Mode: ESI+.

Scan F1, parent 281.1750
281.175 : 100 C16H25O4+ precursor,
263.201 : 5,
263.169 : 4,
249.149 : 2 C15H21O3+,
245.190 : 2,
221.191 : 4,
221.060 : 3,
203.180 : 2 C15H23+,
199.133 : 3 C11H19O3+,
193.065 : 3,
181.122 : 10 C11H17O2+,
181.086 : 52 C10H13O3+,
177.164 : 5 C13H21+,
175.148 : 5 C13H19+,
163.112 : 5 C11H15O+,
163.076 : 42 C10H11O2+,
161.133 : 3 C12H17+,
153.127 : 3 C10H17O+,
153.091 : 2 C9H13O2+,
147.117 : 3 C11H15+,
135.117 : 5 C10H15+,
135.081 : 6 C9H11O+,
133.101 : 3 C10H13+,
123.081 : 2 C8H11O+,
121.101 : 18 C9H13+,
119.086 : 4 C9H11+,
111.080 : 3 C7H11O+,
109.101 : 4 C8H13+,
109.065 : 2 C7H9O+,
107.086 : 7 C8H11+,
105.070 : 3 C8H9+,
105.034 : 2 C7H5O+,
95.086 : 6 C7H11+,
93.070 : 3 C7H9+,
83.086 : 28 C6H11+,
81.070 : 7 C6H9+
Best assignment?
Composition C16H25O4+; not identified further. Retention time: 588 s.

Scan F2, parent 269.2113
227.143 : 6,
169.122 : 8 C10H17O2+,
151.112 : 12 C10H15O+,
133.101 : 5 C10H13+,
127.112 : 100 C8H15O+,
123.117 : 52 C9H15+,
109.101 : 6 C8H13+,
107.086 : 35 C8H11+,
93.070 : 5 C7H9+,
83.086 : 28 C6H11+,
81.070 : 3
Best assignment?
Composition C16H29O3+; not identified further. Retention time: 587 s.

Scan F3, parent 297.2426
297.241 : 26 C18H33O3+ precursor,
279.233 : 14 C18H31O2+,
279.138 : 26,
261.221 : 10 C18H29O+,
251.143 : 37,
209.190 : 28 C14H25O+,
197.117 : 11 C11H17O3+,
191.179 : 32 C14H23+,
185.058 : 28,
163.112 : 24 C11H15O+,
153.127 : 14 C10H17O+,
149.133 : 15 C11H17+,
145.101 : 11 C11H13+,
141.091 : 13 C8H13O2+,
137.133 : 12 C10H17+,
135.117 : 100 C10H15+,
133.101 : 15 C10H13+,
131.086 : 10 C10H11+,
123.117 : 14 C9H15+,
123.080 : 12 C8H11O+,
121.101 : 41 C9H13+,
121.065 : 14 C8H9O+,
119.086 : 25 C9H11+,
111.081 : 19 C7H11O+,
109.101 : 33 C8H13+,
109.065 : 10 C7H9O+,
107.086 : 48 C8H11+,
105.070 : 27 C8H9+,
105.034 : 22 C7H5O+,
103.075 : 44 C5H11O2+,
95.086 : 32 C7H11+,
93.070 : 34 C7H9+,
91.054 : 12 C7H7+,
83.086 : 29 C6H11+,
83.049 : 10 C5H7O+,
81.070 : 25 C6H9+
Best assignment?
Composition C18H33O3+; not identified further. Retention time: 586 s.

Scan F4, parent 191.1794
191.179 : 15 C14H23+ precursor,
161.133 : 4,
149.133 : 12 C11H17+,
137.096 : 5,
135.117 : 100 C10H15+,
133.101 : 9 C10H13+,
121.101 : 35 C9H13+,
120.093 : 6,
119.086 : 36 C9H11+,
109.101 : 5 C8H13+,
109.065 : 4,
107.086 : 55 C8H11+,
105.070 : 14 C8H9+,
95.086 : 5 C7H11+,
95.049 : 3,
93.070 : 28 C7H9+,
91.054 : 16 C7H7+,
83.086 : 17 C6H11+,
79.054 : 8 C6H7+
Which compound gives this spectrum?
Composition C14H23+; not identified further. Possibly formed in the source. Retention time: 584 s.

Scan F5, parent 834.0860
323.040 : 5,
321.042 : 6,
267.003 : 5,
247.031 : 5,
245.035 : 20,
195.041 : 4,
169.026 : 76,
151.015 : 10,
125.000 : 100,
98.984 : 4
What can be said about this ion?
Unassigned. Retention time: 591 s.

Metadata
Source given for the study: environmental samples
MS platform: Q Exactive
Material: reef water dissolved organic matter
Setting: coral reef
Study: Moorea2021 Diel PearlJam Recharge
MassIVE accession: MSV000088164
